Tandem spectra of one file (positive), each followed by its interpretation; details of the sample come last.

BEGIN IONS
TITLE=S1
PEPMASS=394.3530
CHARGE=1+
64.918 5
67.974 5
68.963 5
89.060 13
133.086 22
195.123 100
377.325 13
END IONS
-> Ion C21H48NO5+, likely [M+NH4]+ of C21H44O5; structure open. Class: Organooxygen compounds. Retention time: 11.8 min.
Peaks:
377.325 = C21H45O5+ loss of NH3
195.123 = C8H19O5+ loss of C13H29N
Ranked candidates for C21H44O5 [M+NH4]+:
0.13 2-[2-[2-(2-tridecoxyethoxy)ethoxy]ethoxy]ethanol, CCCCCCCCCCCCCOCCOCCOCCOCCO
0.03 2-[2-[2-[2-(11-methyldodecoxy)ethoxy]ethoxy]ethoxy]ethanol, CC(C)CCCCCCCCCCOCCOCCOCCOCCO
0.84 none of these

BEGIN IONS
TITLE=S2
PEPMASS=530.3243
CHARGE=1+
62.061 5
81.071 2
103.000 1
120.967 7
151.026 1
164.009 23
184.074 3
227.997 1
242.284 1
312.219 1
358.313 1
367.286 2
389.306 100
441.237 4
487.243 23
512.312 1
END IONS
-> lysophosphatidylethanolamine; LPE 22:4; C27H48NO7P; [M+H]+. The chain is known only by its carbons and double bonds. Retention time: 11.6 min.
Peaks:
389.306 = C25H41O3+ loss of C2H8NO4P
62.061 = C2H8NO+

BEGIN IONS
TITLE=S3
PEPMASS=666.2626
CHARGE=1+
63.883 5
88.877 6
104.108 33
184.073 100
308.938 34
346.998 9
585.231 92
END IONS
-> Not annotated. Retention time: 10.6 min.

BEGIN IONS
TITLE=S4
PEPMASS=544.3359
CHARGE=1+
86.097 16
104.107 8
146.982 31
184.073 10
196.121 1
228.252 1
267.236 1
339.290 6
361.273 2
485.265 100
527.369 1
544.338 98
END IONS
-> Ion C26H52NNaO7P+, likely [M+Na]+ of C26H52NO7P; structure open. Class: Glycerophospholipids. Retention time: 11.1 min.
Peaks:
544.338 = precursor
485.265 = C23H43NaO7P+ loss of C3H9N
339.290 = C21H39O3+
146.982 = C2H5NaO4P+
104.107 = C5H14NO+
86.097 = C5H12N+

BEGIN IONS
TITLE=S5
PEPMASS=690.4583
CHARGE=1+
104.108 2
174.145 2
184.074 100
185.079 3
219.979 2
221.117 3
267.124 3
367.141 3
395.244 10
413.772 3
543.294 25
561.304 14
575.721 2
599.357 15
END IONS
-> No confident match or formula. Retention time: 11.4 min.

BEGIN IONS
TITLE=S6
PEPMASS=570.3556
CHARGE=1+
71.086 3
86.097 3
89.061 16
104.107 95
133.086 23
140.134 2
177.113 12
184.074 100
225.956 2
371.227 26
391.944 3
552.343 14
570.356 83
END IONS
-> [M+H]+ of LPC 22:5, C30H52NO7P (rule-based lipid annotation). The chain is known only by its carbons and double bonds. Retention time: 10.9 min.
Peaks:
570.356 = precursor
552.343 = C30H51NO6P+ loss of H2O
104.107 = C5H14NO+

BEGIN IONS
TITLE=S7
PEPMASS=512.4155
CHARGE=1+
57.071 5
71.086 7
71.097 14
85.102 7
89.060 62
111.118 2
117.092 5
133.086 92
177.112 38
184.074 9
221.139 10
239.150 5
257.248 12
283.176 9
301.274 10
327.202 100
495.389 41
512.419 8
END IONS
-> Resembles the [M+NH4]+ spectrum of Polidocanol (CCCCCCCCCCCCOCCOCCOCCOCCOCCOCCOCCOCCOCCO, m/z 600.4681); the precursor differs by -C4H8O2. So [M+NH4]+ of C26H54O8. The formula is firmer than the structure. Retention time: 10.8 min.
Peaks:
512.419 = precursor
495.389 = C26H55O8+ loss of NH3
327.202 = C14H31O8+ loss of C12H27N
283.176 = C12H27O7+
257.248 = C16H33O2+
239.150 = C10H23O6+
221.139 = C10H21O5+
177.112 = C8H17O4+
133.086 = C6H13O3+
117.092 = C6H13O2+
111.118 = C8H15+
89.060 = C4H9O2+
85.102 = C6H13+
71.086 = C5H11+
57.071 = C4H9+

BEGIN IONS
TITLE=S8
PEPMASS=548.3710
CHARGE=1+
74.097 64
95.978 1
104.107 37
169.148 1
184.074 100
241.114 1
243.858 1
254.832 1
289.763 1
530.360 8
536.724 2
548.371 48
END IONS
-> Level 3: LPC 20:2 | C28H54NO7P | [M+H]+. Double-bond position and branching are not determined. Retention time: 11.6 min.
Peaks:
548.371 = precursor
530.360 = C28H53NO6P+ loss of H2O
104.107 = C5H14NO+
74.097 = C4H12N+

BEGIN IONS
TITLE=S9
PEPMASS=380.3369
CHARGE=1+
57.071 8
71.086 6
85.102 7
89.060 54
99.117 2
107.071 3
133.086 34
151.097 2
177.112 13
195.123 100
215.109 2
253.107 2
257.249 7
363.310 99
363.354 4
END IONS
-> [M+NH4]+ of C20H42O5: 3,6,9,12-Tetraoxatetracosan-1-ol, CCCCCCCCCCCCOCCOCCOCCOCCO, or an isomer much like it. Class: Organooxygen compounds. Retention time: 11.1 min.
Peaks:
363.310 = C20H43O5+ loss of NH3
195.123 = C8H19O5+ loss of C12H27N
85.102 = C6H13+
71.086 = C5H11+
57.071 = C4H9+
Ranked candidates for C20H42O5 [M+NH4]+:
0.47 3,6,9,12-Tetraoxatetracosan-1-ol, CCCCCCCCCCCCOCCOCCOCCOCCO
0.04 2-[2-[2-[2-(3-methylundecoxy)ethoxy]ethoxy]ethoxy]ethanol, CCCCCCCCC(C)CCOCCOCCOCCOCCO
0.49 none of these

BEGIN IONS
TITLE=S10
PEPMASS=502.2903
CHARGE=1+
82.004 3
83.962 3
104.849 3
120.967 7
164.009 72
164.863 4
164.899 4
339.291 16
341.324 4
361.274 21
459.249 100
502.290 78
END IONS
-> Ion C23H46NNaO7P+, likely [M+Na]+ of C23H46NO7P; structure open. Retention time: 11.2 min.
Peaks:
502.290 = precursor
459.249 = C21H41NaO7P+ loss of C2H5N
339.291 = C21H39O3+ loss of C2H7NNaO4P
164.009 = C2H8NNaO4P+

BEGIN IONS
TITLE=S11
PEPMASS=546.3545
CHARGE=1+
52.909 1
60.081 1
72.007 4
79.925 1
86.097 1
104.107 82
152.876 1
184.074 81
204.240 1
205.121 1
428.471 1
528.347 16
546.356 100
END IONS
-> lysophosphatidylcholine; LPC 20:3; C28H52NO7P; [M+H]+. The chain is known only by its carbons and double bonds. Retention time: 10.8 min.
Peaks:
546.356 = precursor
528.347 = C28H51NO6P+ loss of H2O
104.107 = C5H14NO+
72.007 = C2H2NO2+

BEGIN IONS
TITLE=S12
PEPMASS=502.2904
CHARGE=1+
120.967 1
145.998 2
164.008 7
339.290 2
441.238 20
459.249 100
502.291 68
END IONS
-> [M+Na]+ of LPE 18:1, C23H46NO7P; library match, given at the level the spectrum supports. The chain is known only by its carbons and double bonds. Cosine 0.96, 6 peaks. Retention time: 11.6 min.
Peaks:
502.291 = precursor
459.249 = C21H41NaO7P+ loss of C2H5N
441.238 = C21H39NaO6P+ loss of C2H7NO
339.290 = C21H39O3+ loss of C2H7NNaO4P
164.008 = C2H8NNaO4P+
145.998 = C2H6NNaO3P+

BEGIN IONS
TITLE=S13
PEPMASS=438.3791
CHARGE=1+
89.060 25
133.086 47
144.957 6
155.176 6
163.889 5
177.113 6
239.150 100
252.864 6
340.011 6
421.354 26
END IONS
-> Ion C23H52NO6+, likely [M+NH4]+ of C23H48O6; structure open. Class: Organooxygen compounds. Retention time: 11.7 min.
Peaks:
421.354 = C23H49O6+ loss of NH3
239.150 = C10H23O6+ loss of C13H29N
Ranked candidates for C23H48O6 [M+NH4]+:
0.16 2-[2-[2-[2-(2-tridecoxyethoxy)ethoxy]ethoxy]ethoxy]ethanol, CCCCCCCCCCCCCOCCOCCOCCOCCOCCO
0.08 CCCCCCCCCCCC(C)OCCOCCOCCOCCOCCO (in silico)
0.03 CC(C)CC(C)CCCC(C)CCOCCOCCOCCOCCOCCO
0.73 none of these

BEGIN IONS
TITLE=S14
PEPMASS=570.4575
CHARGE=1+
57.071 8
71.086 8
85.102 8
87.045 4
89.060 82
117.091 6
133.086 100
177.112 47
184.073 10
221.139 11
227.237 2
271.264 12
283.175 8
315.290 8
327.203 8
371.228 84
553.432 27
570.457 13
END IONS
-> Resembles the [M+NH4]+ spectrum of Polidocanol (CCCCCCCCCCCCOCCOCCOCCOCCOCCOCCOCCOCCOCCO, m/z 600.4681); the precursor differs by -CH2O. Ion C29H64NO9+, neutral C29H60O9. The formula is firmer than the structure. Retention time: 11.4 min.
Peaks:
570.457 = precursor
553.432 = C29H61O9+ loss of NH3
371.228 = C16H35O9+ loss of C13H29N
327.203 = C14H31O8+
283.175 = C12H27O7+
271.264 = C17H35O2+
227.237 = C15H31O+
221.139 = C10H21O5+
177.112 = C8H17O4+
133.086 = C6H13O3+
117.091 = C6H13O2+
89.060 = C4H9O2+
87.045 = C4H7O2+
85.102 = C6H13+
71.086 = C5H11+
57.071 = C4H9+

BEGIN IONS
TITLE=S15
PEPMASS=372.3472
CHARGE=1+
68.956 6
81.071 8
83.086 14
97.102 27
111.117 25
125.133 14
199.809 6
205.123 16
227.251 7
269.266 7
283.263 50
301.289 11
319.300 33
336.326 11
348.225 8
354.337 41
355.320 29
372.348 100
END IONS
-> The ion is C22H46NO3+. Retention time: 10.8 min.
Peaks:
372.348 = precursor
355.320 = C22H43O3+ loss of NH3
354.337 = C22H44NO2+ loss of H2O
336.326 = C22H42NO+ loss of 2 H2O
319.300 = C22H39O+ loss of 2 H2O + NH3
301.289 = C22H37+ loss of H9NO3
283.263 = C18H35O2+ loss of C4H11NO
125.133 = C9H17+
111.117 = C8H15+
97.102 = C7H13+
83.086 = C6H11+
81.071 = C6H9+
Ranked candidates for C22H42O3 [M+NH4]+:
0.13 6-heptadecyl-4-hydroxyoxan-2-one, CCCCCCCCCCCCCCCCCC1CC(O)CC(=O)O1
0.87 none of these

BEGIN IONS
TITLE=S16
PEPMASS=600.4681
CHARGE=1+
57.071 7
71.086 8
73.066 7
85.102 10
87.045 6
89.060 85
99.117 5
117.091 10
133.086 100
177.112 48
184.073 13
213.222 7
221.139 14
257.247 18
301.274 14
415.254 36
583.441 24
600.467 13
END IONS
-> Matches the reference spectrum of Polidocanol. Formula C30H62O10, ion [M+NH4]+, structure CCCCCCCCCCCCOCCOCCOCCOCCOCCOCCOCCOCCOCCO. Branching and double-bond position are not determined by this spectrum. (Organic oxygen compounds / Organooxygen compounds). Retention time: 10.7 min.
Peaks:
600.467 = precursor
583.441 = C30H63O10+ loss of NH3
415.254 = C18H39O10+ loss of C12H27N
301.274 = C18H37O3+
257.247 = C16H33O2+
221.139 = C10H21O5+
213.222 = C14H29O+
177.112 = C8H17O4+
133.086 = C6H13O3+
117.091 = C6H13O2+
99.117 = C7H15+
89.060 = C4H9O2+
87.045 = C4H7O2+
85.102 = C6H13+
73.066 = C4H9O+
71.086 = C5H11+
57.071 = C4H9+

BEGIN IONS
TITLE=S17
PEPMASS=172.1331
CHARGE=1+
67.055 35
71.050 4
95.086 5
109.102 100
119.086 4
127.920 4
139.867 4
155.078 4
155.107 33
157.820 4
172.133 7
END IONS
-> The ion is C9H18NO2+. Class: Lactones. Retention time: 11.2 min.
Peaks:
172.133 = precursor
155.107 = C9H15O2+ loss of NH3
119.086 = C9H11+ loss of 2 H2O + NH3
109.102 = C8H13+ loss of CH5NO2
95.086 = C7H11+ loss of C2H7NO2
71.050 = C4H7O+ loss of C5H11NO
67.055 = C5H7+ loss of C4H11NO2

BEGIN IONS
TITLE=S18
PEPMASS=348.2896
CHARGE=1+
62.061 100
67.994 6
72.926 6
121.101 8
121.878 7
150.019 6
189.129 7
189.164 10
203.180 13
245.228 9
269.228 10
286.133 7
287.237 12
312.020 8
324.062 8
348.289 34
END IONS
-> [M+H]+ of NAE 20:4, C22H37NO2 (rule-based lipid annotation). Double-bond position and branching are not determined. Retention time: 11.5 min.
Peaks:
348.289 = precursor
287.237 = C20H31O+ loss of C2H7NO
245.228 = C18H29+ loss of C4H9NO2
203.180 = C15H23+ loss of C7H15NO2
189.164 = C14H21+ loss of C8H17NO2
121.101 = C9H13+
62.061 = C2H8NO+

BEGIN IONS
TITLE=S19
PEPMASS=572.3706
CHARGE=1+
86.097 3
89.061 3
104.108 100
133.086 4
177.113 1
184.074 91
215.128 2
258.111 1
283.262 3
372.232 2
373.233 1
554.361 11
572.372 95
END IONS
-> Lipid: LPC 22:4 (C30H54NO7P, [M+H]+). Retention time: 11.3 min.
Peaks:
572.372 = precursor
554.361 = C30H53NO6P+ loss of H2O
104.108 = C5H14NO+

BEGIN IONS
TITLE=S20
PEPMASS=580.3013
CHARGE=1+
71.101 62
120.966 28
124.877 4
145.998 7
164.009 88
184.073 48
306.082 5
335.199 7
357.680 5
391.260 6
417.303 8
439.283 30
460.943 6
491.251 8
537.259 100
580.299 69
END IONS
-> The ion is C28H48NNaO8P+. Retention time: 11.6 min.
Peaks:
580.299 = precursor
537.259 = C26H43NaO8P+ loss of C2H5N
164.009 = C2H8NNaO4P+
145.998 = C2H6NNaO3P+

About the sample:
Organism or sample type: Mus musculus
Acquired on: Q Exactive
Preparation in this study: Mouse whole brain chloroform lipid extract diluted 3x; reverse phase LC, Q Exactive, positive electrospray, MS/MS with inclusion list at several collision energies.
Run details: extract: chloroform lipid extract, 3x diluted; material: whole brain; genotype: wild type
Data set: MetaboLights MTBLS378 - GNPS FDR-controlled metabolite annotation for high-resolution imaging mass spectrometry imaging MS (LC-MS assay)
